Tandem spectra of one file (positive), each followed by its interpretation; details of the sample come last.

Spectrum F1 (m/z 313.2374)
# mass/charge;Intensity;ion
55.018;42;C3H3O+
55.055;23;C4H7+
67.054;37;C5H7+
69.070;63;C5H9+
81.070;50;C6H9+
83.085;22;C6H11+
93.070;36;C7H9+
95.086;100;C7H11+
97.101;19;C7H13+
109.101;42;C8H13+
119.086;35;C9H11+ (loss of C9H22O4)
121.101;44;
123.080;23;C8H11O+ (loss of C10H22O3)
123.117;18;C9H15+ (loss of C9H18O4)
133.101;19;C10H13+ (loss of C8H20O4)
135.117;30;C10H15+ (loss of C8H18O4)
137.096;18;C9H13O+ (loss of C9H20O3)
139.112;93;C9H15O+ (loss of C9H18O3)
147.117;19;C11H15+ (loss of C7H18O4)
249.221;20;
253.216;26;
277.216;31;C18H29O2+ (loss of 2 H2O)
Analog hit: FA 18:2;O | [M+H]+ | delta +15.9949 | +O. Formula C18H32O4, [M+H]+. Likely change: an extra oxygen (hydroxylated or oxidized form). Treat the relationship as a lead only. Retention 4.5 min.

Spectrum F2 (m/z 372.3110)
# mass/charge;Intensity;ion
55.054;8;C4H7+
57.070;16;C4H9+
58.065;54;C3H8N+
69.070;15;C5H9+
71.086;12;C5H11+
76.076;100;C3H10NO+
81.070;11;C6H9+
83.086;11;C6H11+
85.101;8;C6H13+
93.070;7;C7H9+
95.086;10;C7H11+
97.101;10;C7H13+
121.101;9;
135.117;8;C10H15+
225.149;24;
233.227;15;
251.237;17;C17H31O+ (loss of C4H11NO3)
269.247;7;C17H33O2+ (loss of C4H9NO2)
297.137;7;
341.269;7;C20H37O4+ (loss of CH5N)
354.301;77;C21H40NO3+ (loss of H2O)
372.311;19;C21H42NO4+ precursor
Composition C21H42NO4+; not identified further. Class: Fatty Acyls. Retention 4.7 min.

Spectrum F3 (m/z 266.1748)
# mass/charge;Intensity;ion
55.054;1;
57.070;1;
67.054;1;
81.070;1;
95.049;1;
95.086;1;
107.073;1;
122.096;1;
134.060;3;C8H8NO+ (loss of C7H16O2)
140.047;1;
148.076;5;C9H10NO+ (loss of C6H14O2)
150.055;2;
151.063;64;C8H9NO2+•
166.086;33;C9H12NO2+ (loss of C6H12O)
197.154;1;
225.149;51;C13H21O3+ (loss of C2H3N)
266.175;100;C15H24NO3+ precursor
Composition C15H24NO3+; not identified further. Class: Benzene and substituted derivatives. Retention 4.6 min.

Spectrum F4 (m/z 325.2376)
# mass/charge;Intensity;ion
55.055;10;C4H7+
57.070;8;C4H9+
67.054;10;C5H7+
69.070;15;C5H9+
71.086;30;C5H11+
79.054;8;C6H7+
81.070;20;C6H9+
93.070;12;C7H9+
95.086;23;C7H11+
99.080;23;C6H11O+
107.086;9;C8H11+
109.065;20;C7H9O+
109.101;9;C8H13+
119.085;9;C9H11+
165.127;100;C11H17O+ (loss of C8H16O3)
181.159;12;C12H21O+ (loss of C7H12O3)
191.142;9;C13H19O+ (loss of C6H14O3)
251.162;9;
261.221;20;C18H29O+ (loss of CH2O2 + H2O)
279.231;8;C18H31O2+ (loss of CH2O2)
289.216;33;C19H29O2+ (loss of 2 H2O)
307.227;76;C19H31O3+ (loss of H2O)
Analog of FA 18:2;O; mass difference +27.9949, +CO. Ion C19H33O4+, neutral C19H32O4. The scaffold is a hypothesis. Retention 4.7 min.

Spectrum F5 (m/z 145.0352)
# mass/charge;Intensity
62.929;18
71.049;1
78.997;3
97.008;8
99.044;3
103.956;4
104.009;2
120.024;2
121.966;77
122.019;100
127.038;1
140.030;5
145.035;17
No annotation. Retention 5.0 min.

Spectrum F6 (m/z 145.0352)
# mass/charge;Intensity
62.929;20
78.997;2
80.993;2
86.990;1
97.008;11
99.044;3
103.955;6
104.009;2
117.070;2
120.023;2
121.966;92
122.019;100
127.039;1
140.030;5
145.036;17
Unassigned. Retention 4.7 min.

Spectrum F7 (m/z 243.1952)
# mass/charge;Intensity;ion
55.054;17;C4H7+ (loss of C10H20O3)
56.965;19;
57.070;14;C4H9+ (loss of C10H18O3)
67.054;24;C5H7+ (loss of C9H20O3)
69.070;32;C5H9+ (loss of C9H18O3)
71.049;13;C4H7O+ (loss of C10H20O2)
81.070;53;C6H9+ (loss of C8H18O3)
83.085;57;C6H11+ (loss of C8H16O3)
85.065;12;C5H9O+ (loss of C9H18O2)
93.070;14;C7H9+ (loss of C7H18O3)
95.086;100;C7H11+ (loss of C7H16O3)
97.101;17;C7H13+ (loss of C7H14O3)
109.101;78;C8H13+ (loss of C6H14O3)
119.086;11;C9H11+ (loss of C5H16O3)
123.117;17;C9H15+ (loss of C5H12O3)
133.101;11;C10H13+ (loss of C4H14O3)
135.117;14;
165.164;37;C12H21+ (loss of C2H6O3)
175.148;29;C13H19+ (loss of CH8O3)
191.101;41;
200.106;37;
229.180;100;C13H25O3+ (loss of CH2)
Likely formula C14H26O3 ([M+H]+, ion C14H27O3+). Retention 4.9 min.
Ranked candidates for C14H26O3 [M+H]+: methyl 11-oxotridecanoate, CCC(=O)CCCCCCCCCC(=O)OC 13%; not listed 87%

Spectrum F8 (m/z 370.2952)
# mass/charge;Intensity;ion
67.054;3;
69.070;4;C5H9+
71.085;8;C5H11+
81.070;7;C6H9+
93.070;5;C7H9+
95.086;10;C7H11+
99.081;9;C6H11O+
105.070;3;
107.086;4;
109.065;6;C7H9O+
109.101;4;
119.086;3;
139.112;4;
163.112;3;
165.128;20;C11H17O+
177.128;3;
181.159;8;C12H21O+ (loss of C9H19NO3)
251.164;6;
261.221;13;C18H29O+ (loss of C3H11NO3)
279.231;6;C18H31O2+ (loss of C3H9NO2)
289.216;43;C19H29O2+ (loss of C2H11NO2)
307.227;100;C19H31O3+ (loss of C2H9NO)
Composition C21H40NO4+; not identified further. Retention 4.9 min.

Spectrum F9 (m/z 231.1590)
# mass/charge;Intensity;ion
55.055;9;C4H7+ (loss of C8H16O4)
57.070;10;C4H9+ (loss of C8H14O4)
67.054;16;C5H7+ (loss of C7H16O4)
69.070;55;C5H9+ (loss of C7H14O4)
79.054;14;C6H7+ (loss of C6H16O4)
81.070;20;C6H9+ (loss of C6H14O4)
83.086;14;C6H11+ (loss of C6H12O4)
93.070;24;C7H9+ (loss of C5H14O4)
95.086;18;C7H11+ (loss of C5H12O4)
97.065;27;C6H9O+ (loss of C6H14O3)
107.086;22;C8H11+ (loss of C4H12O4)
109.101;9;C8H13+ (loss of C4H10O4)
111.080;9;C7H11O+ (loss of C5H12O3)
111.117;9;C8H15+ (loss of C4H8O4)
121.101;12;
135.117;100;C10H15+ (loss of C2H8O4)
145.101;9;C11H13+ (loss of CH10O4)
153.127;77;C10H17O+ (loss of C2H6O3)
163.112;21;C11H15O+ (loss of CH8O3)
181.122;8;C11H17O2+ (loss of CH6O2)
217.144;9;C11H21O4+ (loss of CH2)
231.159;41;C12H23O4+ precursor
Composition C12H23O4+; not identified further. Retention 4.7 min.

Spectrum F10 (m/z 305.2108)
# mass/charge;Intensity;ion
55.055;21;C4H7+
67.054;25;C5H7+
69.070;17;C5H9+
79.054;6;C6H7+
81.070;27;C6H9+
83.085;8;C6H11+
93.070;6;C7H9+
95.086;24;C7H11+
107.086;6;C8H11+ (loss of C11H18O3)
109.101;14;C8H13+ (loss of C11H16O3)
119.085;6;C9H11+ (loss of C10H18O3)
125.023;23;C6H5O3+ (loss of C13H24)
125.059;7;C7H9O2+ (loss of C12H20O)
141.055;11;C7H9O3+ (loss of C12H20)
153.055;26;C8H9O3+ (loss of C11H20)
189.163;7;C14H21+ (loss of C5H8O3)
195.101;6;C11H15O3+ (loss of C8H14)
209.117;12;C12H17O3+ (loss of C7H12)
223.133;14;C13H19O3+ (loss of C6H10)
235.133;5;C14H19O3+ (loss of C5H10)
237.148;7;C14H21O3+ (loss of C5H8)
305.210;100;C19H29O3+ precursor
Composition C19H29O3+; not identified further. Retention 4.8 min.

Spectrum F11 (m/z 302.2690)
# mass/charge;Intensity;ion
57.070;68;C4H9+
67.054;29;C5H7+
69.070;18;C5H9+
71.086;43;C5H11+
76.076;27;
81.070;39;C6H9+
93.070;26;C7H9+
95.086;26;C7H11+
109.101;57;C8H13+ (loss of C9H23NO3)
111.080;78;C7H11O+ (loss of C10H25NO2)
123.117;22;C9H15+ (loss of C8H21NO3)
127.112;24;C8H15O+ (loss of C9H21NO2)
133.101;20;C10H13+ (loss of C7H23NO3)
141.127;60;C9H17O+ (loss of C8H19NO2)
189.164;24;C14H21+ (loss of C3H15NO3)
231.211;20;C17H27+ (loss of H9NO3)
235.169;28;
249.221;100;C17H29O+ (loss of 2 H2O + NH3)
261.183;22;
267.232;35;C17H31O2+ (loss of H2O + NH3)
271.190;73;
284.258;18;C17H34NO2+ (loss of H2O)
Composition C17H36NO3+; not identified further. Retention 5.0 min.

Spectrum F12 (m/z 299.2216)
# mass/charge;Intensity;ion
55.055;22;C4H7+
57.070;35;C4H9+
67.054;38;C5H7+
69.070;41;C5H9+
79.054;24;C6H7+
81.070;58;C6H9+
83.086;33;C6H11+
93.070;42;C7H9+
95.086;66;C7H11+
97.101;27;C7H13+
107.086;33;C8H11+ (loss of C9H20O4)
109.101;37;C8H13+ (loss of C9H18O4)
119.086;23;C9H11+ (loss of C8H20O4)
121.101;40;
133.101;28;C10H13+ (loss of C7H18O4)
135.117;27;C10H15+ (loss of C7H16O4)
203.180;25;C15H23+ (loss of C2H8O4)
239.201;53;C15H27O2+ (loss of C2H4O2)
249.185;35;C16H25O2+ (loss of CH6O2)
263.200;30;C17H27O2+ (loss of 2 H2O)
267.195;66;C16H27O3+ (loss of CH4O)
299.220;100;C17H31O4+ precursor
Composition C17H31O4+; not identified further. Retention 4.6 min.

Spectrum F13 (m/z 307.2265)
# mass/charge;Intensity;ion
55.055;7;C4H7+
67.054;6;C5H7+
69.070;8;C5H9+
71.086;9;C5H11+
79.054;5;C6H7+
81.070;11;C6H9+
93.070;8;C7H9+
95.049;10;C6H7O+
95.086;10;C7H11+
99.080;7;C6H11O+
105.070;6;C8H9+
107.085;7;C8H11+
109.065;34;C7H9O+ (loss of C12H22O2)
119.086;6;C9H11+ (loss of C10H20O3)
121.065;6;C8H9O+ (loss of C11H22O2)
165.127;100;C11H17O+ (loss of C8H14O2)
177.127;6;C12H17O+ (loss of C7H14O2)
191.143;5;C13H19O+ (loss of C6H12O2)
251.164;11;C15H23O3+ (loss of C4H8)
261.221;11;C18H29O+ (loss of CH2O2)
289.216;29;C19H29O2+ (loss of H2O)
307.226;83;C19H31O3+ precursor
Composition C19H31O3+; not identified further. Retention 4.9 min.

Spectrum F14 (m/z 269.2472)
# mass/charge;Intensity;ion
55.055;27;C4H7+
57.070;46;C4H9+
67.054;52;C5H7+
69.070;52;C5H9+
71.049;21;C4H7O+ (loss of C13H26O)
71.086;21;C5H11+ (loss of C12H22O2)
81.070;88;C6H9+ (loss of C11H24O2)
83.085;40;C6H11+ (loss of C11H22O2)
93.070;42;C7H9+ (loss of C10H24O2)
95.086;100;C7H11+ (loss of C10H22O2)
97.101;20;C7H13+ (loss of C10H20O2)
107.085;37;C8H11+ (loss of C9H22O2)
109.101;54;C8H13+ (loss of C9H20O2)
111.044;29;
121.101;35;
123.117;24;C9H15+ (loss of C8H18O2)
135.117;36;C10H15+ (loss of C7H18O2)
141.127;23;C9H17O+ (loss of C8H16O)
149.132;24;
181.159;34;C12H21O+ (loss of C5H12O)
251.200;54;
269.247;72;C17H33O2+ precursor
Composition C17H33O2+; not identified further. Retention 4.5 min.

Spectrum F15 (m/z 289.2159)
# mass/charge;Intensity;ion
55.054;21;C4H7+
67.054;12;C5H7+
69.070;13;C5H9+
79.054;17;C6H7+
81.070;21;C6H9+
91.054;13;C7H7+ (loss of C12H22O2)
93.070;21;C7H9+ (loss of C12H20O2)
95.086;17;C7H11+ (loss of C12H18O2)
105.070;31;C8H9+ (loss of C11H20O2)
107.085;27;C8H11+ (loss of C11H18O2)
119.085;29;C9H11+ (loss of C10H18O2)
121.065;24;C8H9O+ (loss of C11H20O)
131.085;11;C10H11+ (loss of C9H18O2)
133.101;15;C10H13+ (loss of C9H16O2)
135.080;16;C9H11O+ (loss of C10H18O)
145.101;12;C11H13+ (loss of C8H16O2)
147.117;12;C11H15+ (loss of C8H14O2)
161.132;16;C12H17+ (loss of C7H12O2)
163.112;16;C11H15O+ (loss of C8H14O)
177.127;32;C12H17O+ (loss of C7H12O)
261.221;37;C18H29O+ (loss of CO)
289.216;100;C19H29O2+ precursor
Composition C19H29O2+; not identified further. Possibly an in-source product of F13. Retention 4.9 min.

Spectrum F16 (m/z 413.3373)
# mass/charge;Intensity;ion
55.055;2;C4H7+
67.054;2;C5H7+
69.070;2;C5H9+
70.065;53;C4H8N+
71.049;2;C4H7O+
81.070;3;C6H9+
87.092;1;C4H11N2+
95.086;2;C7H11+
97.076;2;C5H9N2+
113.071;2;
115.087;100;C5H11N2O+
116.071;14;C5H10NO2+
133.097;4;C5H13N2O2+
141.066;2;
157.097;2;C7H13N2O2+
158.081;2;
359.306;3;
377.316;6;C23H41N2O2+ (loss of 2 H2O)
378.300;1;
395.327;5;C23H43N2O3+ (loss of H2O)
396.311;3;C23H42NO4+ (loss of NH3)
413.334;2;C23H45N2O4+ precursor
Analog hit: FA 16:1 amide of ornithine | [M+H]+ | delta +44.0262 | +C2H4O. Ion C23H45N2O4+, neutral C23H44N2O4. Retention 4.7 min.

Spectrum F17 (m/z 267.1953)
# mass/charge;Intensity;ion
57.034;40;C3H5O+
67.054;50;C5H7+
69.070;35;C5H9+ (loss of C11H18O3)
81.070;88;C6H9+ (loss of C10H18O3)
85.065;34;C5H9O+ (loss of C11H18O2)
93.070;45;C7H9+ (loss of C9H18O3)
95.086;100;C7H11+ (loss of C9H16O3)
107.086;46;C8H11+ (loss of C8H16O3)
109.101;66;C8H13+ (loss of C8H14O3)
119.085;38;C9H11+ (loss of C7H16O3)
121.101;48;
133.101;44;C10H13+ (loss of C6H14O3)
147.117;33;C11H15+ (loss of C5H12O3)
151.063;55;
152.066;63;
167.090;37;
189.164;40;C14H21+ (loss of C2H6O3)
226.152;74;
235.169;81;C15H23O2+ (loss of CH4O)
239.200;84;C15H27O2+ (loss of CO)
249.185;44;C16H25O2+ (loss of H2O)
267.199;68;C16H27O3+ precursor
Composition C16H27O3+; not identified further. Retention 4.6 min.

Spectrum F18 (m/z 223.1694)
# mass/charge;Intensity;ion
55.055;28;C4H7+ (loss of C10H16O2)
57.070;20;C4H9+ (loss of C10H14O2)
67.054;40;C5H7+ (loss of C9H16O2)
69.070;35;C5H9+ (loss of C9H14O2)
73.028;20;C3H5O2+ (loss of C11H18)
79.054;74;C6H7+ (loss of C8H16O2)
81.070;49;C6H9+ (loss of C8H14O2)
83.049;19;C5H7O+ (loss of C9H16O)
93.070;92;C7H9+ (loss of C7H14O2)
95.086;43;C7H11+ (loss of C7H12O2)
97.065;19;C6H9O+ (loss of C8H14O)
107.086;61;C8H11+ (loss of C6H12O2)
109.101;23;C8H13+ (loss of C6H10O2)
121.101;50;
125.060;21;C7H9O2+ (loss of C7H14)
139.075;20;C8H11O2+ (loss of C6H12)
139.112;28;C9H15O+ (loss of C5H8O)
149.024;32;
163.148;100;C12H19+ (loss of C2H4O2)
187.148;23;C14H19+ (loss of 2 H2O)
205.159;28;C14H21O+ (loss of H2O)
223.169;53;C14H23O2+ precursor
Composition C14H23O2+; not identified further. Retention 4.6 min.

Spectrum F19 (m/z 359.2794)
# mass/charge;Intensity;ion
55.055;21;C4H7+
57.070;100;C4H9+
67.054;50;C5H7+
69.070;48;C5H9+
79.054;19;C6H7+
81.070;71;C6H9+
91.054;25;C7H7+
93.070;31;C7H9+
95.086;51;C7H11+
105.070;23;C8H9+
107.085;21;C8H11+
109.101;37;C8H13+
119.085;22;C9H11+
121.101;26;
123.117;23;C9H15+
127.112;40;C8H15O+
133.101;32;C10H13+
147.117;51;C11H15+
165.128;19;C11H17O+ (loss of C9H22O4)
281.246;21;
287.236;21;C20H31O+ (loss of H8O4)
305.247;49;C20H33O2+ (loss of 3 H2O)
Likely formula C20H38O5 ([M+H]+, ion C20H39O5+). Class: Prenol lipids. Retention 4.6 min.

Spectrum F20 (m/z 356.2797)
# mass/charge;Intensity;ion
55.018;9;C3H3O+
55.055;7;C4H7+
60.045;13;C2H6NO+
67.054;13;C5H7+
69.070;21;C5H9+
81.070;20;C6H9+
93.070;10;C7H9+
95.086;20;C7H11+
107.086;9;C8H11+
109.101;9;C8H13+
114.128;100;C7H16N+
121.101;9;
139.112;18;C9H15O+
156.138;19;C9H18NO+
251.236;7;C17H31O+ (loss of C3H7NO3)
261.221;8;C18H29O+ (loss of C2H9NO3)
278.247;9;C18H32NO+ (loss of C2H6O3)
279.232;28;C18H31O2+ (loss of C2H7NO2)
296.258;26;C18H34NO2+ (loss of C2H4O2)
320.259;8;C20H34NO2+ (loss of 2 H2O)
338.269;27;C20H36NO3+ (loss of H2O)
356.280;40;C20H38NO4+ precursor
Composition C20H38NO4+; not identified further. Retention 4.4 min.

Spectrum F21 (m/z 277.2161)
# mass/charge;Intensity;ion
55.054;12;C4H7+
57.070;37;C4H9+
67.054;31;C5H7+
71.086;18;C5H11+
79.054;15;C6H7+ (loss of C12H22O2)
81.070;39;C6H9+ (loss of C12H20O2)
91.054;19;C7H7+ (loss of C11H22O2)
93.070;27;C7H9+ (loss of C11H20O2)
95.086;37;C7H11+ (loss of C11H18O2)
99.080;15;C6H11O+ (loss of C12H18O)
105.070;17;C8H9+ (loss of C10H20O2)
107.085;22;C8H11+ (loss of C10H18O2)
109.065;14;C7H9O+ (loss of C11H20O)
109.101;25;C8H13+ (loss of C10H16O2)
119.086;16;C9H11+ (loss of C9H18O2)
121.101;12;
127.112;13;C8H15O+ (loss of C10H14O)
133.101;25;C10H13+ (loss of C8H16O2)
165.127;66;C11H17O+ (loss of C7H12O)
198.055;24;
259.205;17;C18H27O+ (loss of H2O)
277.216;100;C18H29O2+ precursor
Composition C18H29O2+; not identified further. Retention 4.8 min.

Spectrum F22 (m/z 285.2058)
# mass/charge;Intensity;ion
67.054;9;C5H7+
69.070;13;C5H9+
81.070;17;C6H9+
83.085;8;C6H11+
91.054;8;C7H7+ (loss of C9H22O4)
93.070;9;C7H9+ (loss of C9H20O4)
95.086;18;C7H11+ (loss of C9H18O4)
97.101;7;C7H13+ (loss of C9H16O4)
105.070;7;C8H9+ (loss of C8H20O4)
107.085;9;C8H11+ (loss of C8H18O4)
109.101;13;C8H13+ (loss of C8H16O4)
119.085;11;C9H11+ (loss of C7H18O4)
123.080;9;C8H11O+ (loss of C8H18O3)
133.101;24;C10H13+ (loss of C6H16O4)
147.117;9;C11H15+ (loss of C5H14O4)
151.112;9;C10H15O+ (loss of C6H14O3)
189.164;33;C14H21+ (loss of C2H8O4)
207.174;19;C14H23O+ (loss of C2H6O3)
217.159;15;C15H21O+ (loss of CH8O3)
235.169;100;C15H23O2+ (loss of CH6O2)
253.180;20;C15H25O3+ (loss of CH4O)
267.195;9;C16H27O3+ (loss of H2O)
Likely formula C16H28O4 ([M+H]+, ion C16H29O4+). Retention 4.5 min.

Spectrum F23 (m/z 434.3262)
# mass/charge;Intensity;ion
76.039;100;C2H6NO2+
81.070;24;C6H9+
85.065;20;C5H9O+
93.070;16;C7H9+
95.086;27;C7H11+
107.085;22;C8H11+
109.101;19;C8H13+
119.085;13;C9H11+
121.101;21;
133.101;13;C10H13+
135.116;25;C10H15+
147.117;19;C11H15+
149.133;18;C11H17+
159.117;17;C12H15+
161.132;13;C12H17+
163.148;10;C12H19+
187.148;12;C14H19+
213.164;15;C16H21+
227.180;11;C17H23+
323.274;78;C24H35+ (loss of C2H9NO4)
341.284;61;C24H37O+ (loss of C2H7NO3)
416.316;87;C26H42NO3+ (loss of H2O)
Level 2: Glycolithocholic acid | C26H43NO4 | [M+H]+ | CC(CCC(=O)NCC(=O)O)C1CCC2C3CCC4CC(O)CCC4(C)C3CCC12C. Retention 4.6 min.

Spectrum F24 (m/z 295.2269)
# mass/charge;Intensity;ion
55.055;27;C4H7+
57.070;91;C4H9+
67.054;59;C5H7+
69.070;34;C5H9+
71.086;24;C5H11+
81.070;66;C6H9+
91.054;30;C7H7+
93.070;44;C7H9+
95.086;100;C7H11+
105.070;24;C8H9+ (loss of C10H22O3)
107.086;35;C8H11+ (loss of C10H20O3)
109.101;77;C8H13+ (loss of C10H18O3)
119.086;39;C9H11+ (loss of C9H20O3)
121.101;29;
127.112;30;C8H15O+ (loss of C10H16O2)
133.101;40;C10H13+ (loss of C8H18O3)
137.096;33;C9H13O+ (loss of C9H18O2)
151.112;24;C10H15O+ (loss of C8H16O2)
165.127;29;C11H17O+ (loss of C7H14O2)
231.210;23;C17H27+ (loss of CH2O2 + H2O)
249.221;26;C17H29O+ (loss of CH2O2)
277.216;73;C18H29O2+ (loss of H2O)
Composition C18H31O3+; not identified further. Retention 4.8 min.

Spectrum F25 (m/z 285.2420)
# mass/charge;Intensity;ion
57.070;100;C4H9+
67.054;56;C5H7+
69.070;36;C5H9+
71.085;53;C5H11+
81.070;74;C6H9+
83.085;32;C6H11+
93.070;46;C7H9+ (loss of C10H24O3)
95.085;64;C7H11+ (loss of C10H22O3)
107.085;29;C8H11+ (loss of C9H22O3)
109.101;82;C8H13+ (loss of C9H20O3)
111.080;92;C7H11O+ (loss of C10H22O2)
119.085;26;C9H11+ (loss of C8H22O3)
121.101;25;
123.116;38;C9H15+ (loss of C8H18O3)
127.111;22;C8H15O+ (loss of C9H18O2)
133.101;42;C10H13+ (loss of C7H20O3)
141.127;42;C9H17O+ (loss of C8H16O2)
189.163;48;C14H21+ (loss of C3H12O3)
207.174;28;C14H23O+ (loss of C3H10O2)
235.169;48;
249.221;59;C17H29O+ (loss of 2 H2O)
271.190;73;
Composition C17H33O3+; not identified further. This ion alone may not settle the call. Retention 5.1 min.

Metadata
Species: Labrenzia alba
Mass spectrometer: Q Exactive Plus
Preparation in this study: Bacterial cultures extracted with ethyl acetate; Q Exactive Plus, electrospray positive mode.
Material: bacterial culture extract from marine coral isolate
Extract: ethyl acetate
Method: Q Exactive Plus, positive ESI
Data set: 18 Bacterial Strains 03092020
Accession: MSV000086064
